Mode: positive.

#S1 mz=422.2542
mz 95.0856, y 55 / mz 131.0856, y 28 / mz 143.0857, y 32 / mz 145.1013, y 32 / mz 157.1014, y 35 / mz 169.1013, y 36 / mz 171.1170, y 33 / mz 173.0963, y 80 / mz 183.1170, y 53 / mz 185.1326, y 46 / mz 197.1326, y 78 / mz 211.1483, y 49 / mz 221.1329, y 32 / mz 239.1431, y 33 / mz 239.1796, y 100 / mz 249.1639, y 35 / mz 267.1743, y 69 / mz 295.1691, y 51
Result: Ion C23H36NO6+, likely [M+NH4]+ of C23H32O6; structure open. (p = 0.99). RT 563 s.
Fragment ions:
- 295.1691 C20H23O2+
- 239.1796 C18H23+
- 221.1329 C17H17+
- 211.1483 C16H19+
- 197.1326 C15H17+
- 185.1326 C14H17+
- 183.1170 C14H15+
- 173.0963 C12H13O+
- 171.1170 C13H15+
- 169.1013 C13H13+
- 157.1014 C12H13+
- 143.0857 C11H11+
- 95.0856 C7H11+

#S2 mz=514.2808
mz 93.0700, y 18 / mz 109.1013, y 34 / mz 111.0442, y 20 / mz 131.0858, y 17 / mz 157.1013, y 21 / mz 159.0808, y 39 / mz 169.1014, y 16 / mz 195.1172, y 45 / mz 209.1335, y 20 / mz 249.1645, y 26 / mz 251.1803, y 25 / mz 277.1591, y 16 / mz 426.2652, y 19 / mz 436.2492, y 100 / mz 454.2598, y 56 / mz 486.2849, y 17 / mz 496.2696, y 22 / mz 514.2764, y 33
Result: Tentative composition C29H40NO7+. (p = 0.83). RT 565 s.
Fragment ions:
- 514.2764 C29H40NO7+ precursor
- 496.2696 C29H38NO6+ (loss of H2O)
- 486.2849 C28H40NO6+ (loss of CO)
- 454.2598 C27H36NO5+ (loss of C2H4O2)
- 436.2492 C27H34NO4+ (loss of C2H6O3)
- 426.2652 C26H36NO4+ (loss of C3H4O3)
- 277.1591 C20H21O+
- 251.1803 C19H23+
- 249.1645 C19H21+
- 209.1335 C16H17+
- 195.1172 C15H15+
- 169.1014 C13H13+
- 159.0808 C11H11O+
- 157.1013 C12H13+
- 111.0442 C6H7O2+
- 109.1013 C8H13+
- 93.0700 C7H9+

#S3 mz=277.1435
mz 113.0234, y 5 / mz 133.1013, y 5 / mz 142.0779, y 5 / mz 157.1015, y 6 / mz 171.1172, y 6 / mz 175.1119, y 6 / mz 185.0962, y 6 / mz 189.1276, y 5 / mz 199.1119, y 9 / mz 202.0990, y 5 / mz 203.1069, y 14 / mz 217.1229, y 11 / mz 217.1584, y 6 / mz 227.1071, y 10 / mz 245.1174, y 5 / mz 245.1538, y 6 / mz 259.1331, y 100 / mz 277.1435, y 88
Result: Ion formula C16H21O4+; adduct and structure open. (p = 1.00). RT 565 s.
Fragment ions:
- 277.1435 C16H21O4+ precursor
- 259.1331 C16H19O3+ (loss of H2O)
- 245.1174 C15H17O3+ (loss of CH4O)
- 227.1071 C15H15O2+ (loss of CH6O2)
- 217.1229 C14H17O2+ (loss of C2H4O2)
- 203.1069 C13H15O2+ (loss of C3H6O2)
- 199.1119 C14H15O+ (loss of C2H6O3)
- 189.1276 C13H17O+ (loss of C3H4O3)
- 185.0962 C13H13O+ (loss of C3H8O3)
- 175.1119 C12H15O+
- 171.1172 C13H15+
- 157.1015 C12H13+
- 133.1013 C10H13+
- 113.0234 C5H5O3+

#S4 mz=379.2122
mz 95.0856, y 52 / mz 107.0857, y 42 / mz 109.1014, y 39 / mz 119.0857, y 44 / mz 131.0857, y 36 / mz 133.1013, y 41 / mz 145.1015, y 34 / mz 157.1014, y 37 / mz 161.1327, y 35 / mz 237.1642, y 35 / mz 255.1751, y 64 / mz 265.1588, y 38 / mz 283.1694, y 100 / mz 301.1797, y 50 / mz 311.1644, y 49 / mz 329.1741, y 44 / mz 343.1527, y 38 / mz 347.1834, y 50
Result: Ion C21H31O6+, likely [M+H]+ of C21H30O6; structure open. (p = 0.81). RT 565 s.
Fragment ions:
- 311.1644 C20H23O3+ (loss of CH8O3)
- 301.1797 C19H25O3+ (loss of C2H6O3)
- 283.1694 C19H23O2+ (loss of C2H8O4)
- 265.1588 C19H21O+
- 255.1751 C18H23O+
- 237.1642 C18H21+
- 161.1327 C12H17+
- 157.1014 C12H13+
- 133.1013 C10H13+
- 119.0857 C9H11+
- 109.1014 C8H13+
- 107.0857 C8H11+
- 95.0856 C7H11+

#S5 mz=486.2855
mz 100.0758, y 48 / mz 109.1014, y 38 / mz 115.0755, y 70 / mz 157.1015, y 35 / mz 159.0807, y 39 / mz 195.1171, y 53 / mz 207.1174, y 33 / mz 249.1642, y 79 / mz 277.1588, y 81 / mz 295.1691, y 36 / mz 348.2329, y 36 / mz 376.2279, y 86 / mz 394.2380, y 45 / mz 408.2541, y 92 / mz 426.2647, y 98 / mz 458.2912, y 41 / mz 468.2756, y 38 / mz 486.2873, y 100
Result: Ion formula C28H40NO6+; adduct and structure open. (p = 0.99). RT 566 s.
Fragment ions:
- 486.2873 C28H40NO6+ precursor
- 468.2756 C28H38NO5+ (loss of H2O)
- 458.2912 C27H40NO5+ (loss of CO)
- 426.2647 C26H36NO4+ (loss of C2H4O2)
- 408.2541 C26H34NO3+ (loss of C2H6O3)
- 394.2380 C25H32NO3+ (loss of C3H8O3)
- 376.2279 C25H30NO2+
- 348.2329 C24H30NO+
- 295.1691 C20H23O2+
- 277.1588 C20H21O+
- 249.1642 C19H21+
- 207.1174 C16H15+
- 195.1171 C15H15+
- 159.0807 C11H11O+
- 157.1015 C12H13+
- 115.0755 C6H11O2+
- 109.1014 C8H13+
- 100.0758 C5H10NO+

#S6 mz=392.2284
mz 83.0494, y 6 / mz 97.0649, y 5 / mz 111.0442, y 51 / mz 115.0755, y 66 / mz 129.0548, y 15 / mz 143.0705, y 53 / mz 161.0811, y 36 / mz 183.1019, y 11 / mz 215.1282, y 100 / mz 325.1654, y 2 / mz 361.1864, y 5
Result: Ion C18H34NO8+, likely [M+NH4]+ of C18H30O8; structure open. (p = 1.00). RT 567 s.
Ranked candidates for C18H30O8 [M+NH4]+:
- COC(=O)CCCCC(=O)OCCCCOC(=O)CCCCC(=O)OC, p=27%
- something else, p=73%
Fragment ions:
- 361.1864 C17H29O8+ (loss of CH5N)
- 215.1282 C11H19O4+
- 183.1019 C10H15O3+
- 161.0811 C7H13O4+
- 143.0705 C7H11O3+
- 129.0548 C6H9O3+
- 115.0755 C6H11O2+
- 111.0442 C6H7O2+
- 97.0649 C6H9O+
- 83.0494 C5H7O+

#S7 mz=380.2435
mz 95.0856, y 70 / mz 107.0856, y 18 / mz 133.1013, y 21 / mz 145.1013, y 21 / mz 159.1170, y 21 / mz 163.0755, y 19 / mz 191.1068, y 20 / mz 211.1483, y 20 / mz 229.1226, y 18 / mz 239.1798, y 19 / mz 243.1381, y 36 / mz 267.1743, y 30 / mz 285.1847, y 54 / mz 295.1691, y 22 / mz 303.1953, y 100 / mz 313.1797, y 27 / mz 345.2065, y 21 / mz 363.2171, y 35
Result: Ion C21H34NO5+, likely [M+NH4]+ of C21H30O5; structure open. (p = 1.00). RT 568 s.
Fragment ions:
- 363.2171 C21H31O5+ (loss of NH3)
- 345.2065 C21H29O4+ (loss of H2O + NH3)
- 313.1797 C20H25O3+ (loss of CH9NO2)
- 303.1953 C19H27O3+ (loss of C2H7NO2)
- 295.1691 C20H23O2+ (loss of CH11NO3)
- 285.1847 C19H25O2+ (loss of C2H9NO3)
- 267.1743 C19H23O+
- 239.1798 C18H23+
- 191.1068 C12H15O2+
- 163.0755 C10H11O2+
- 159.1170 C12H15+
- 133.1013 C10H13+
- 107.0856 C8H11+
- 95.0856 C7H11+

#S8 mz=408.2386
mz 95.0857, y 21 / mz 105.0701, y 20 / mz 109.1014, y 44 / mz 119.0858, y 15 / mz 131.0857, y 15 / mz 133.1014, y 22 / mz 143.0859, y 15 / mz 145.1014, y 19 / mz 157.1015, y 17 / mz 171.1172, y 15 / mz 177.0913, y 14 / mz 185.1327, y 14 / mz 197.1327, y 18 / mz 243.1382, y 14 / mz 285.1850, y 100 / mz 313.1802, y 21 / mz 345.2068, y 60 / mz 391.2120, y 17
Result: Ion C22H34NO6+, likely [M+NH4]+ of C22H30O6; structure open. (p = 0.98). RT 572 s.
Fragment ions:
- 391.2120 C22H31O6+ (loss of NH3)
- 345.2068 C21H29O4+ (loss of CH5NO2)
- 313.1802 C20H25O3+ (loss of C2H9NO3)
- 285.1850 C19H25O2+
- 243.1382 C16H19O2+
- 197.1327 C15H17+
- 185.1327 C14H17+
- 177.0913 C11H13O2+
- 171.1172 C13H15+
- 157.1015 C12H13+
- 143.0859 C11H11+
- 133.1014 C10H13+
- 119.0858 C9H11+
- 109.1014 C8H13+
- 105.0701 C8H9+
- 95.0857 C7H11+

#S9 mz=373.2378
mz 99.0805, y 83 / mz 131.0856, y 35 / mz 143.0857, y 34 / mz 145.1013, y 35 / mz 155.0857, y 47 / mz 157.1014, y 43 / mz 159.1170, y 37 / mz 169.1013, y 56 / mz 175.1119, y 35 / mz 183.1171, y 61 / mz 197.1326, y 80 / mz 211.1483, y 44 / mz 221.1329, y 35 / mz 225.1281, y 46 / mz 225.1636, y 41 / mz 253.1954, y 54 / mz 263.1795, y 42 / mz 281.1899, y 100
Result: Ion formula C23H33O4+; adduct and structure open. (p = 0.96). RT 573 s.
Fragment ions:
- 281.1899 C20H25O+ (loss of C3H8O3)
- 263.1795 C20H23+
- 253.1954 C19H25+
- 225.1636 C17H21+
- 225.1281 C16H17O+
- 211.1483 C16H19+
- 197.1326 C15H17+
- 183.1171 C14H15+
- 175.1119 C12H15O+
- 169.1013 C13H13+
- 159.1170 C12H15+
- 157.1014 C12H13+
- 155.0857 C12H11+
- 143.0857 C11H11+
- 99.0805 C6H11O+

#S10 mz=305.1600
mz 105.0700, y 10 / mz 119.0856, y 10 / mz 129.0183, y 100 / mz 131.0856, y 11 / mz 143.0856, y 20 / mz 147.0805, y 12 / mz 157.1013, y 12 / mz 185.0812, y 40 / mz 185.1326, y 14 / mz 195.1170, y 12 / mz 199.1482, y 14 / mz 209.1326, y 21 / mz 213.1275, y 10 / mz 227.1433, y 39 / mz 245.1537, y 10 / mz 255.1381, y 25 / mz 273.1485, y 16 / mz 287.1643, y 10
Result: Ion C14H25O7+, likely [M+H]+ of C14H24O7; structure open. (p = 0.98). RT 574 s.
Fragment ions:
- 185.0812 C9H13O4+
- 157.1013 C12H13+
- 147.0805 C10H11O+
- 143.0856 C11H11+
- 129.0183 C5H5O4+
- 119.0856 C9H11+
- 105.0700 C8H9+

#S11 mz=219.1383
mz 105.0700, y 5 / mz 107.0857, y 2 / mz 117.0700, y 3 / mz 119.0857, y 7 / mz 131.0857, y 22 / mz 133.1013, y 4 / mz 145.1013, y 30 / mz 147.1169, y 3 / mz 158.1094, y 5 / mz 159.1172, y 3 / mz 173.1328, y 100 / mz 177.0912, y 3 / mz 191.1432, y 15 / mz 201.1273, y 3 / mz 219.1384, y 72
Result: Ion formula C14H19O2+; adduct and structure open. (p = 1.00). RT 574 s.
Fragment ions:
- 219.1384 C14H19O2+ precursor
- 191.1432 C13H19O+ (loss of CO)
- 173.1328 C13H17+ (loss of CH2O2)
- 119.0857 C9H11+
- 105.0700 C8H9+

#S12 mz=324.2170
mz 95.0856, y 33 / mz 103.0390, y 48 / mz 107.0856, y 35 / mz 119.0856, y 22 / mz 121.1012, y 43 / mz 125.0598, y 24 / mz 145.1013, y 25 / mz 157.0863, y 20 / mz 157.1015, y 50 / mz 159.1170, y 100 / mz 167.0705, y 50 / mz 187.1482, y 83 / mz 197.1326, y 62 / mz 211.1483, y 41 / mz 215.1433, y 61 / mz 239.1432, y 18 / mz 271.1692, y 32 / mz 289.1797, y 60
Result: Ion formula C18H30NO4+; adduct and structure open. (p = 1.00). RT 580 s.
Fragment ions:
- 289.1797 C18H25O3+ (loss of H2O + NH3)
- 271.1692 C18H23O2+ (loss of 2 H2O + NH3)
- 239.1432 C17H19O+ (loss of CH11NO3)
- 215.1433 C15H19O+
- 211.1483 C16H19+
- 197.1326 C15H17+
- 187.1482 C14H19+
- 167.0705 C9H11O3+
- 159.1170 C12H15+
- 157.1015 C12H13+
- 157.0863 C8H13O3+
- 125.0598 C7H9O2+
- 121.1012 C9H13+
- 119.0856 C9H11+
- 107.0856 C8H11+
- 103.0390 C4H7O3+
- 95.0856 C7H11+

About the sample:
Source given for the study: environmental samples
Mass spectrometer: Q Exactive
Preparation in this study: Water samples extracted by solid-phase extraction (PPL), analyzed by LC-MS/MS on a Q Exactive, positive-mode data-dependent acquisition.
Extract: solid-phase extraction (PPL)
Setting: coral reef, Moorea
Material: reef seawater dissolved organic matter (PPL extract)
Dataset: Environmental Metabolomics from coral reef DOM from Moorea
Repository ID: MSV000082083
